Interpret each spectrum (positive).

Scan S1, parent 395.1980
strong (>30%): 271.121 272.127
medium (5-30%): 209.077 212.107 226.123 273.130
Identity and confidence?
Unassigned. tR 4.1 min.

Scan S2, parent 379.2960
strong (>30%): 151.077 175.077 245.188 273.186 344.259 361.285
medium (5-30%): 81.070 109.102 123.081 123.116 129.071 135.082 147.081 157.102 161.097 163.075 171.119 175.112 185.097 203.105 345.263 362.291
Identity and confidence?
Likely formula C22H38N2O3 ([M+H]+, ion C22H39N2O3+). tR 5.4 min.
Annotated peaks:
- m/z 81.070 C6H9+
- m/z 109.102 C8H13+
- m/z 129.071 C10H9+
- m/z 135.082 C9H11O+
- m/z 147.081 C10H11O+
- m/z 151.077 C9H11O2+
- m/z 157.102 C12H13+
- m/z 161.097 C11H13O+
- m/z 163.075 C10H11O2+
- m/z 175.077 C11H11O2+
- m/z 175.112 C12H15O+
- m/z 185.097 C13H13O+
- m/z 344.259 C22H34NO2+
- m/z 361.285 C22H37N2O2+

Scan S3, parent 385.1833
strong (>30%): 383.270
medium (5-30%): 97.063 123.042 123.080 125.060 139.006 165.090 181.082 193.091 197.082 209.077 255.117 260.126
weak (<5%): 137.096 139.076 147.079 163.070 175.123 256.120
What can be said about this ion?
Unknown. tR 4.1 min.

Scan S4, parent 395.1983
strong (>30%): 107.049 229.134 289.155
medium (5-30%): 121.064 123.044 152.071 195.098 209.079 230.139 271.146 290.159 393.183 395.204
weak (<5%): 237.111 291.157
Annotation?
Likely formula C23H26N2O4 ([M+H]+, ion C23H27N2O4+). tR 5.5 min.
Annotated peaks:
- m/z 107.049 C7H7O+
- m/z 152.071 C8H10NO2+
- m/z 229.134 C14H17N2O+
- m/z 289.155 C16H21N2O3+

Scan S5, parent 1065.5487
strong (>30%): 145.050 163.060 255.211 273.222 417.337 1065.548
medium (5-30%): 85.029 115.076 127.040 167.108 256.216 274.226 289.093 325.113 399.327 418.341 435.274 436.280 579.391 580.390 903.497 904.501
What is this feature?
The ion is C51H85O23+. Class: Steroids and steroid derivatives. tR 4.5 min.
Annotated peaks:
- m/z 85.029 C4H5O2+
- m/z 115.076 C6H11O2+
- m/z 127.040 C6H7O3+
- m/z 145.050 C6H9O4+
- m/z 163.060 C6H11O5+
- m/z 167.108 C10H15O2+
- m/z 255.211 C19H27+
- m/z 273.222 C19H29O+
- m/z 289.093 C12H17O8+
- m/z 325.113 C12H21O10+
- m/z 399.327 C27H43O2+
- m/z 417.337 C27H45O3+
- m/z 435.274 C25H39O6+
- m/z 903.497 C45H75O18+
- m/z 1065.548 C51H85O23+ precursor

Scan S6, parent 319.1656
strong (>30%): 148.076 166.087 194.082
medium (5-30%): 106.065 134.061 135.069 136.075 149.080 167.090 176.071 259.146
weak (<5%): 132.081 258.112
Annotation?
Likely formula C17H22N2O4 ([M+H]+, ion C17H23N2O4+). tR 4.3 min.
Annotated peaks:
- m/z 106.065 C7H8N+
- m/z 132.081 C9H10N+
- m/z 134.061 C8H8NO+
- m/z 136.075 C8H10NO+
- m/z 148.076 C9H10NO+
- m/z 166.087 C9H12NO2+
- m/z 176.071 C10H10NO2+
- m/z 194.082 C10H12NO3+
- m/z 259.146 C15H19N2O2+

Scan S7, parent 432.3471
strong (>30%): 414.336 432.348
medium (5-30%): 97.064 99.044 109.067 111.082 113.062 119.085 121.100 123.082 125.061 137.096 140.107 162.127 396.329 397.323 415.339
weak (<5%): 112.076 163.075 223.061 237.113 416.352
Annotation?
The ion is C27H46NO3+. tR 5.1 min.
Annotated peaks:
- m/z 99.044 C5H7O2+
- m/z 112.076 C6H10NO+
- m/z 119.085 C9H11+
- m/z 125.061 C7H9O2+
- m/z 140.107 C8H14NO+
- m/z 396.329 C27H42NO+
- m/z 414.336 C27H44NO2+
- m/z 432.348 C27H46NO3+ precursor

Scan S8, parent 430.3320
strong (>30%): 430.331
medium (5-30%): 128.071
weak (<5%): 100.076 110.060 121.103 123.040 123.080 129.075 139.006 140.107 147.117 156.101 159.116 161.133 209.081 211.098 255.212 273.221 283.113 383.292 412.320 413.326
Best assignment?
The ion is C27H44NO3+. tR 4.7 min.
Annotated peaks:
- m/z 100.076 C5H10NO+
- m/z 110.060 C6H8NO+
- m/z 128.071 C6H10NO2+
- m/z 140.107 C8H14NO+
- m/z 147.117 C11H15+
- m/z 161.133 C12H17+
- m/z 255.212 C19H27+
- m/z 273.221 C19H29O+
- m/z 430.331 C27H44NO3+ precursor

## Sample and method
Study organism: Homo sapiens
MS platform: maXis
Preparation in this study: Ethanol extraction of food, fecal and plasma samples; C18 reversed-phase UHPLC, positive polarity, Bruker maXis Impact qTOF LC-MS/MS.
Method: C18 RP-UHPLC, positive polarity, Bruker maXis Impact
Extract: ethanol
Project: CIAO C18-LC-MS/MS Positive Polarity
